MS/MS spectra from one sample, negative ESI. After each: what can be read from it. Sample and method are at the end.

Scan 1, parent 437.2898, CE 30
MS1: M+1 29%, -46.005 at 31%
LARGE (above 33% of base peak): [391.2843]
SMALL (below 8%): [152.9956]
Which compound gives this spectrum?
The ion is C25H41O6-. Likely class: Steroids and steroid derivatives. Confidence 1.00. Retention time: 5.0 min.
Peak formulas, by exact mass: 391.2843 C24H39O4- (CH2O2 lost)

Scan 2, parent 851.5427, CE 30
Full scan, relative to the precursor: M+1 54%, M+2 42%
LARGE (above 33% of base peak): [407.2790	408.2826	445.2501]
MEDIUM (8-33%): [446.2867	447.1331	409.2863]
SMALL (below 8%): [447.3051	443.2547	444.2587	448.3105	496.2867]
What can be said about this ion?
The ion is C48H80ClO10-. Another ion of the same compound would help confirm this. Confidence 0.96. Retention time: 4.9 min.
Peak formulas, by exact mass: 447.3051 C34H39-; 445.2501 C27H38ClO3-; 443.2547 C24H40ClO5-; 408.2826 C31H36-•; 407.2790 C24H39O5-

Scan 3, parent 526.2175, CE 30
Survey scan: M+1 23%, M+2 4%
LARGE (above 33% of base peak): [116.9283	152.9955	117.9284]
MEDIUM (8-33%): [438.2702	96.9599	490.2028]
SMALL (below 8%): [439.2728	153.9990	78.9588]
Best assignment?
Unassigned. Retention time: 4.9 min.

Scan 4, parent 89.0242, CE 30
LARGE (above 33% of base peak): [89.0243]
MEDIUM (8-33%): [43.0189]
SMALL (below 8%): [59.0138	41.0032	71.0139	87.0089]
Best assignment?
The ion is C3H5O3-. Confidence 1.00. Retention time: 5.0 min.
Peak formulas, by exact mass: 89.0243 C3H5O3- precursor; 71.0139 C3H3O2- (H2O lost); 59.0138 C2H3O2- (CH2O lost); 43.0189 C2H3O- (CH2O2 lost); 41.0032 C2HO- (CH4O2 lost)

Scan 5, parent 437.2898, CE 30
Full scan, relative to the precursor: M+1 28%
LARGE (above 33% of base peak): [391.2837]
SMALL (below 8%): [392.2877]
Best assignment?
The ion is C25H41O6-. Likely class: Steroids and steroid derivatives. Confidence 1.00. Retention time: 4.9 min.
Peak formulas, by exact mass: 391.2837 C24H39O4- (CH2O2 lost)

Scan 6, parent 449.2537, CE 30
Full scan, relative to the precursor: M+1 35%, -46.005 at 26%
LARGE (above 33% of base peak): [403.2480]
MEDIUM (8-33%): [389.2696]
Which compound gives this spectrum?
The ion is C25H37O7-. Likely class: Steroids and steroid derivatives. Confidence 0.99. Retention time: 4.9 min.
Peak formulas, by exact mass: 403.2480 C24H35O5- (CH2O2 lost)

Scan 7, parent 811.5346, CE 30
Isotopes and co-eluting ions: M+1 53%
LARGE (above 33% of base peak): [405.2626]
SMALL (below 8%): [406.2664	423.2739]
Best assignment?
The ion is C48H75O10-. Likely class: Steroids and steroid derivatives. Confidence 0.98. Retention time: 4.9 min.
Peak formulas, by exact mass: 405.2626 C24H37O5-

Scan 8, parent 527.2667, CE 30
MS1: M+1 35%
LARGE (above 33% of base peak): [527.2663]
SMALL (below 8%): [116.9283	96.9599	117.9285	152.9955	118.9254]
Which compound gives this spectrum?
No annotation. Retention time: 5.0 min.

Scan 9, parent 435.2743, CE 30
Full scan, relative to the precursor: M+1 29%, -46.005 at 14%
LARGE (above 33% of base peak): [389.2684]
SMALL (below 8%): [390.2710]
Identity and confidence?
The ion is C25H39O6-. Likely class: Steroids and steroid derivatives. Confidence 1.00. Retention time: 4.9 min.
Peak formulas, by exact mass: 389.2684 C24H37O4- (CH2O2 lost)

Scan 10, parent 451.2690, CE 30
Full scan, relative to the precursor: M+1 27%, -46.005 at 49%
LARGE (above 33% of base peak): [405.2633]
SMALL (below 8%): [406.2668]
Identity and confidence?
The ion is C25H39O7-. Likely class: Steroids and steroid derivatives. Confidence 1.00. Retention time: 4.8 min.
Peak formulas, by exact mass: 405.2633 C24H37O5- (CH2O2 lost)

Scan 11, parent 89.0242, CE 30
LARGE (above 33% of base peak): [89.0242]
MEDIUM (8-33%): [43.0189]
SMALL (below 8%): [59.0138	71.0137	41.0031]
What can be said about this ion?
The ion is C3H5O3-. Confidence 1.00. Retention time: 4.9 min.
Peak formulas, by exact mass: 89.0242 C3H5O3- precursor; 71.0137 C3H3O2- (H2O lost); 59.0138 C2H3O2- (CH2O lost); 43.0189 C2H3O- (CH2O2 lost); 41.0031 C2HO- (CH4O2 lost)

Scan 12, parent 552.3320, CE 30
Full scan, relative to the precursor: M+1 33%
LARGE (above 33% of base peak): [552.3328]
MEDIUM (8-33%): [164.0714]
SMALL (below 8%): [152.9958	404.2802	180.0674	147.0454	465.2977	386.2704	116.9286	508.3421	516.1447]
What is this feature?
Likely formula C33H47NO6 ([M-H]-, ion C33H46NO6-). Confidence 0.97. Retention time: 5.0 min.
Ranked candidates for C33H47NO6 [M-H]-: CC(CCC(=O)NC(Cc1ccccc1)C(=O)O)C1CCC2C3C(=O)C(O)C4CC(O)CCC4(C)C3CCC12C (in silico) (0.12); CC(CCC(=O)NC(Cc1ccccc1)C(=O)O)C1CCC2C3C(O)CC4CC(O)CCC4(C)C3CC(=O)C12C (in silico) (0.09); other (0.79)
Peak formulas, by exact mass: 552.3328 C33H46NO6- precursor; 508.3421 C32H46NO4- (CO2 lost); 404.2802 C24H38NO4-; 386.2704 C24H36NO3-; 164.0714 C9H10NO2-; 147.0454 C9H7O2-

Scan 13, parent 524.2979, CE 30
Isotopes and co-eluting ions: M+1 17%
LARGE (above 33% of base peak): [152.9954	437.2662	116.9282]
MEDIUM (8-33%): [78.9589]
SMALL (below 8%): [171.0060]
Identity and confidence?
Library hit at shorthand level: LPS 18:0 | C24H48NO9P | [M-H]-. (lysophosphatidylserine). Retention time: 4.9 min.
Peak formulas, by exact mass: 437.2662 C21H42O7P- (C3H5NO2 lost); 171.0060 C3H8O6P-; 152.9954 C3H6O5P-; 78.9589 O3P-

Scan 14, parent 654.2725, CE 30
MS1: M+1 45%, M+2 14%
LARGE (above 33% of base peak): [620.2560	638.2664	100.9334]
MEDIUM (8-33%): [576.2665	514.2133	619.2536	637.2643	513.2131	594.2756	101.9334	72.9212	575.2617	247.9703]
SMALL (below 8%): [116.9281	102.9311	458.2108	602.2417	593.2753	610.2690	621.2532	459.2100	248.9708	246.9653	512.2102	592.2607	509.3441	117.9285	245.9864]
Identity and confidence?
Unassigned. Retention time: 5.1 min.

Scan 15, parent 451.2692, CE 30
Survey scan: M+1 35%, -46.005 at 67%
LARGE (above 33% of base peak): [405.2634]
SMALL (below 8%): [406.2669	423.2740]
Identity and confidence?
The ion is C25H39O7-. Likely class: Steroids and steroid derivatives. Confidence 1.00. Retention time: 5.0 min.
Peak formulas, by exact mass: 405.2634 C24H37O5- (CH2O2 lost)

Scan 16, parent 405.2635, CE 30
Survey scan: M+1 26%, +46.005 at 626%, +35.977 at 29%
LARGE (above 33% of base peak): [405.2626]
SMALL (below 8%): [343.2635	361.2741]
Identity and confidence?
Likely formula C24H38O5 ([M-H]-, ion C24H37O5-). Likely class: Steroids and steroid derivatives. Confidence 0.97. Retention time: 4.9 min.
Ranked candidates for C24H38O5 [M-H]-: 3-Dehydrocholic acid, CC(CCC(=O)O)C1CCC2C3C(O)CC4CC(=O)CCC4(C)C3CC(O)C12C (0.09); CC12CCC3C(CCC4CC(O)CCC43C)C1CCC2CCC(C(=O)O)C(=O)O (0.05); 3alpha,12beta-Dihydroxy-11-oxo-5beta-cholan-24-oic Acid, CC(CCC(=O)O)C1CCC2C3CCC4CC(O)CCC4(C)C3C(=O)C(O)C12C (0.05); 6beta,12alpha-Dihydroxy-3-oxo-5beta-cholan-24-oic Acid, CC(CCC(=O)O)C1CCC2C3CC(O)C4CC(=O)CCC4(C)C3CC(O)C12C (0.04); other (0.77)
Peak formulas, by exact mass: 405.2626 C24H37O5- precursor; 361.2741 C23H37O3- (CO2 lost); 343.2635 C23H35O2- (CH2O3 lost)

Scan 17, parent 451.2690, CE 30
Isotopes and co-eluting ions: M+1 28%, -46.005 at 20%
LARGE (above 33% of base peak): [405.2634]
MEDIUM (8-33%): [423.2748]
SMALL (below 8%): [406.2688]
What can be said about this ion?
The ion is C25H39O7-. Likely class: Steroids and steroid derivatives. Confidence 1.00. Retention time: 4.9 min.
Peak formulas, by exact mass: 423.2748 C24H39O6- (CO lost); 405.2634 C24H37O5- (CH2O2 lost)

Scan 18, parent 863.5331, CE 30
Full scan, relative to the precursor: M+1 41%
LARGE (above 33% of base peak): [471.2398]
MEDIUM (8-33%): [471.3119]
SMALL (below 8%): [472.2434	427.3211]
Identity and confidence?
Unknown. Retention time: 5.0 min.

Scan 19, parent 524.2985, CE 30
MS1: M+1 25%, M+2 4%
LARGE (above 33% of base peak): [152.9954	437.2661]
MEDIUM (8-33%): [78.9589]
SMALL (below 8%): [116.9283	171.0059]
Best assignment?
[M-H]- of LPS 18:0, C24H48NO9P; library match, given at the level the spectrum supports. Branching and the place of the chain on the backbone are not determined. Compound class: lysophosphatidylserine. Retention time: 5.1 min.
Peak formulas, by exact mass: 437.2661 C21H42O7P- (C3H5NO2 lost); 171.0059 C3H8O6P-; 152.9954 C3H6O5P-; 78.9589 O3P-

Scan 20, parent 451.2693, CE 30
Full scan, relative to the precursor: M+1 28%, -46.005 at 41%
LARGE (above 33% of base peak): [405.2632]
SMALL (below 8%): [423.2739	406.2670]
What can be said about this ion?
The ion is C25H39O7-. Likely class: Steroids and steroid derivatives. Confidence 1.00. Retention time: 5.0 min.
Peak formulas, by exact mass: 423.2739 C24H39O6- (CO lost); 405.2632 C24H37O5- (CH2O2 lost)

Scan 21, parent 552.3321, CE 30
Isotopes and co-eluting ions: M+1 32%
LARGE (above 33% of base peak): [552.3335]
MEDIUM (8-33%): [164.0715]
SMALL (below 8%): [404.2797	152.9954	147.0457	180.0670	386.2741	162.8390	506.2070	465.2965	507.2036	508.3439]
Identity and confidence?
Likely formula C33H47NO6 ([M-H]-, ion C33H46NO6-). Likely class: Steroids and steroid derivatives. Confidence 0.96. Retention time: 5.1 min.
Ranked candidates for C33H47NO6 [M-H]-: CC(CCC(=O)NC(Cc1ccccc1)C(=O)O)C1CCC2C3C(=O)C(O)C4CC(O)CCC4(C)C3CCC12C (in silico) (0.12); CC(CCC(=O)NC(Cc1ccccc1)C(=O)O)C1CCC2C3C(O)CC4CC(O)CCC4(C)C3CC(=O)C12C (in silico) (0.09); other (0.79)
Peak formulas, by exact mass: 552.3335 C33H46NO6- precursor; 404.2797 C24H38NO4-; 180.0670 C9H10NO3-; 164.0715 C9H10NO2-; 147.0457 C9H7O2-

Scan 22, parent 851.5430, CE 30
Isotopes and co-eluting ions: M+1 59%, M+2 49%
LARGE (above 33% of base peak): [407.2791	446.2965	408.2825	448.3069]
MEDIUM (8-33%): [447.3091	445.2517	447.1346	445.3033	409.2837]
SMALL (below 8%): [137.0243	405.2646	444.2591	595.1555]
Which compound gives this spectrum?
The ion is C48H80ClO10-. Another ion of the same compound would help confirm this. Confidence 0.96. Retention time: 4.9 min.
Peak formulas, by exact mass: 447.1346 C27H24ClO4-; 446.2965 C34H38-•; 408.2825 C31H36-•; 407.2791 C24H39O5-; 405.2646 C24H37O5-; 137.0243 C7H5O3-

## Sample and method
Sample origin: Mus musculus
MS platform: Thermo Orbitrap Exploris 120
Dose: 0 mg/kg
Material: ileal contents
Time: 8 weeks
Extract: 80% methanol-water
Treatment: saline control (gavage)
Strain: C57BL/6J
Title: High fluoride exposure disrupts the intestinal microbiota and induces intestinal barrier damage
